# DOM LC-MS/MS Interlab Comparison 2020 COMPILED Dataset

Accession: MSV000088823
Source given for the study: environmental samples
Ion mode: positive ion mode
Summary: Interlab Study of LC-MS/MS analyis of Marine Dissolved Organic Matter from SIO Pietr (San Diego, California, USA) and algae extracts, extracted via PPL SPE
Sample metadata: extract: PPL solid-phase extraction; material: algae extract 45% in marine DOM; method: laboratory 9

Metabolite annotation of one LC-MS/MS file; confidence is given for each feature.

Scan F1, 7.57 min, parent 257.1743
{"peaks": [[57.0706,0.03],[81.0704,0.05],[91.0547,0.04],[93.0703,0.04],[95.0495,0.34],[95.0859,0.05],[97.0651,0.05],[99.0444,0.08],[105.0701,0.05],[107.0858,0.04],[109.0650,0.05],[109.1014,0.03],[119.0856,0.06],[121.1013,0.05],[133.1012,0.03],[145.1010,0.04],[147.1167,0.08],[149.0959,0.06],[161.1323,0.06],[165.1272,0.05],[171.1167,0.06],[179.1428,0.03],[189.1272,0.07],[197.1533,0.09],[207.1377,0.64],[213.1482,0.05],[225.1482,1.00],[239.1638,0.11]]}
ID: Likely formula C14H24O4 ([M+H]+, ion C14H25O4+). (p = 0.99).
Assigned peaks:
- 239.1638: C14H23O3+ (H2O lost)
- 225.1482: C13H21O3+ (CH4O lost)
- 213.1482: C12H21O3+ (C2H4O lost)
- 207.1377: C13H19O2+ (CH6O2 lost)
- 197.1533: C12H21O2+ (C2H4O2 lost)
- 189.1272: C13H17O+ (CH8O3 lost)
- 171.1167: C13H15+ (CH10O4 lost)
- 165.1272: C11H17O+ (C3H8O3 lost)
- 161.1323: C12H17+ (C2H8O4 lost)
- 147.1167: C11H15+
- 121.1013: C9H13+
- 119.0856: C9H11+
- 109.0650: C7H9O+
- 107.0858: C8H11+
- 105.0701: C8H9+
- 99.0444: C5H7O2+
- 97.0651: C6H9O+
- 95.0859: C7H11+
- 95.0495: C6H7O+
- 91.0547: C7H7+
- 81.0704: C6H9+

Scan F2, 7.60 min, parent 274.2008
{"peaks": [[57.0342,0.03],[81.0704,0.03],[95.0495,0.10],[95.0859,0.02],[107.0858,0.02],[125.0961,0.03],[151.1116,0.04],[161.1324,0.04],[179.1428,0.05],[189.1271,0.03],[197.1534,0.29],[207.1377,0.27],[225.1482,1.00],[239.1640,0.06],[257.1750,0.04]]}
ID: Likely formula C14H24O4 ([M+NH4]+, ion C14H28NO4+). (p = 0.99).
Assigned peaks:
- 239.1640: C14H23O3+ (H2O + NH3 lost)
- 225.1482: C13H21O3+ (CH7NO lost)
- 207.1377: C13H19O2+ (CH9NO2 lost)
- 197.1534: C12H21O2+ (C2H7NO2 lost)
- 179.1428: C12H19O+ (C2H9NO3 lost)
- 95.0495: C6H7O+

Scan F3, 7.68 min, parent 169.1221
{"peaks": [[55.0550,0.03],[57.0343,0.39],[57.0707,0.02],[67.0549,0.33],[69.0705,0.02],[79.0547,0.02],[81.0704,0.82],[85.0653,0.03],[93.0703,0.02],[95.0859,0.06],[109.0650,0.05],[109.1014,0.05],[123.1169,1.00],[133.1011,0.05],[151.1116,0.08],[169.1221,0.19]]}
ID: The ion is C10H17O2+. May be an in-source fragment. (p = 1.00).
Assigned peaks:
- 169.1221: C10H17O2+ precursor
- 151.1116: C10H15O+ (H2O lost)
- 133.1011: C10H13+ (2 H2O lost)
- 123.1169: C9H15+ (CH2O2 lost)
- 109.1014: C8H13+ (C2H4O2 lost)
- 109.0650: C7H9O+ (C3H8O lost)
- 95.0859: C7H11+ (C3H6O2 lost)
- 81.0704: C6H9+ (C4H8O2 lost)
- 67.0549: C5H7+
- 57.0343: C3H5O+

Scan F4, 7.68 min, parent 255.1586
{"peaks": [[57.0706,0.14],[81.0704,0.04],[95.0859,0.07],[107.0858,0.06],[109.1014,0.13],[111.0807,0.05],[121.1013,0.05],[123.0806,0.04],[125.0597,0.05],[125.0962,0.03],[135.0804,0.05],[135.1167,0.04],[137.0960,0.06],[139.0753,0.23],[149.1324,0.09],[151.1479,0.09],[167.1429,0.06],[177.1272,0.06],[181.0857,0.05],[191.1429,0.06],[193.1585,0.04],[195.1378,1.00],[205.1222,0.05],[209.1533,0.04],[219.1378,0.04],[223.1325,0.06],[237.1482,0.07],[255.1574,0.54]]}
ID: Unknown.

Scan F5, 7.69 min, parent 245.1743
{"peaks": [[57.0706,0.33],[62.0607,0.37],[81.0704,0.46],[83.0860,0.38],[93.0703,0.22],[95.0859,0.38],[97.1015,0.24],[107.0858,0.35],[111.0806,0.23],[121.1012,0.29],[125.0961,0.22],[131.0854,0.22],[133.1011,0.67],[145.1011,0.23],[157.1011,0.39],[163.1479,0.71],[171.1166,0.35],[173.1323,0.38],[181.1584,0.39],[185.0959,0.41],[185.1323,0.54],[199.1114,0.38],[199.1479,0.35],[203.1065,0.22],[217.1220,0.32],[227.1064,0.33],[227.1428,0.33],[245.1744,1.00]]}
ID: The ion is C13H25O4+. This ion alone may not settle the call. (p = 0.96).
Assigned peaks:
- 245.1744: C13H25O4+ precursor
- 181.1584: C12H21O+ (CH2O2 + H2O lost)
- 173.1323: C13H17+ (H8O4 lost)
- 163.1479: C12H19+ (CH6O4 lost)
- 157.1011: C12H13+ (CH12O4 lost)
- 145.1011: C11H13+
- 133.1011: C10H13+
- 131.0854: C10H11+
- 125.0961: C8H13O+
- 121.1012: C9H13+
- 111.0806: C7H11O+
- 107.0858: C8H11+
- 97.1015: C7H13+
- 95.0859: C7H11+
- 93.0703: C7H9+
- 83.0860: C6H11+
- 81.0704: C6H9+
- 57.0706: C4H9+

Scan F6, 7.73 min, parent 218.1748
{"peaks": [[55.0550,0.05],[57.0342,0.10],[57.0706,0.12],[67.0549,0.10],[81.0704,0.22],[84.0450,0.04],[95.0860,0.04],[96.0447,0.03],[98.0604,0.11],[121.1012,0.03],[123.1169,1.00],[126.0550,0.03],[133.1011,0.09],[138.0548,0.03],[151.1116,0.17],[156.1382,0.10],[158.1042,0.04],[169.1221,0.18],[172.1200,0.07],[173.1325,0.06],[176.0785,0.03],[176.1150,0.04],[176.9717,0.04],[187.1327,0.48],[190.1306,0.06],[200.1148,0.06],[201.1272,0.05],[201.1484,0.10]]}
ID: The ion is C11H24NO3+. (p = 1.00).
Assigned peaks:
- 201.1484: C11H21O3+ (NH3 lost)
- 187.1327: C10H19O3+ (CH5N lost)
- 169.1221: C10H17O2+ (CH7NO lost)
- 156.1382: C9H18NO+ (C2H6O2 lost)
- 151.1116: C10H15O+ (CH9NO2 lost)
- 133.1011: C10H13+ (CH11NO3 lost)
- 123.1169: C9H15+ (C2H9NO3 lost)
- 95.0860: C7H11+
- 81.0704: C6H9+
- 67.0549: C5H7+
- 57.0706: C4H9+
- 57.0342: C3H5O+
- 55.0550: C4H7+

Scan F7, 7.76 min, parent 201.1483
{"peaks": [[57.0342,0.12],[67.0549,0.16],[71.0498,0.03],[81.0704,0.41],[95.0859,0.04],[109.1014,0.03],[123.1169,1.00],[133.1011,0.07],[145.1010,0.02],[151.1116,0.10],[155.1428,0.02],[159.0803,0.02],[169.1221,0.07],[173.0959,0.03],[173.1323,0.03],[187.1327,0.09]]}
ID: Likely formula C11H20O3 ([M+H]+, ion C11H21O3+). (p = 0.98).
Assigned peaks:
- 187.1327: C10H19O3+ (CH2 lost)
- 169.1221: C10H17O2+ (CH4O lost)
- 151.1116: C10H15O+ (CH6O2 lost)
- 133.1011: C10H13+ (CH8O3 lost)
- 123.1169: C9H15+ (C2H6O3 lost)
- 95.0859: C7H11+
- 81.0704: C6H9+
- 67.0549: C5H7+
- 57.0342: C3H5O+

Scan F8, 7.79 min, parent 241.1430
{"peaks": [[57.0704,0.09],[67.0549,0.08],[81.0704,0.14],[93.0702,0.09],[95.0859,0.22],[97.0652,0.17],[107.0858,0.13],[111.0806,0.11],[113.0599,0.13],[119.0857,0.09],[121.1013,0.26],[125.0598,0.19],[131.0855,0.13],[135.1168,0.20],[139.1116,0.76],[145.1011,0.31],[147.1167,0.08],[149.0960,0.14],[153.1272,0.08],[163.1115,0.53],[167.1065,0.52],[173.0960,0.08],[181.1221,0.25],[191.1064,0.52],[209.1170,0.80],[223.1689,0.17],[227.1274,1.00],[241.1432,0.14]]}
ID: The ion is C13H21O4+. (p = 1.00).
Assigned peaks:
- 241.1432: C13H21O4+ precursor
- 227.1274: C12H19O4+ (CH2 lost)
- 209.1170: C12H17O3+ (CH4O lost)
- 191.1064: C12H15O2+ (CH6O2 lost)
- 181.1221: C11H17O2+ (C2H4O2 lost)
- 173.0960: C12H13O+ (CH8O3 lost)
- 167.1065: C10H15O2+ (C3H6O2 lost)
- 163.1115: C11H15O+ (C2H6O3 lost)
- 153.1272: C10H17O+ (C3H4O3 lost)
- 149.0960: C10H13O+ (C3H8O3 lost)
- 147.1167: C11H15+ (C2H6O4 lost)
- 145.1011: C11H13+ (C2H8O4 lost)
- 139.1116: C9H15O+
- 135.1168: C10H15+
- 131.0855: C10H11+
- 125.0598: C7H9O2+
- 121.1013: C9H13+
- 119.0857: C9H11+
- 113.0599: C6H9O2+
- 111.0806: C7H11O+
- 107.0858: C8H11+
- 97.0652: C6H9O+
- 95.0859: C7H11+
- 93.0702: C7H9+
- 81.0704: C6H9+
- 67.0549: C5H7+
- 57.0704: C4H9+
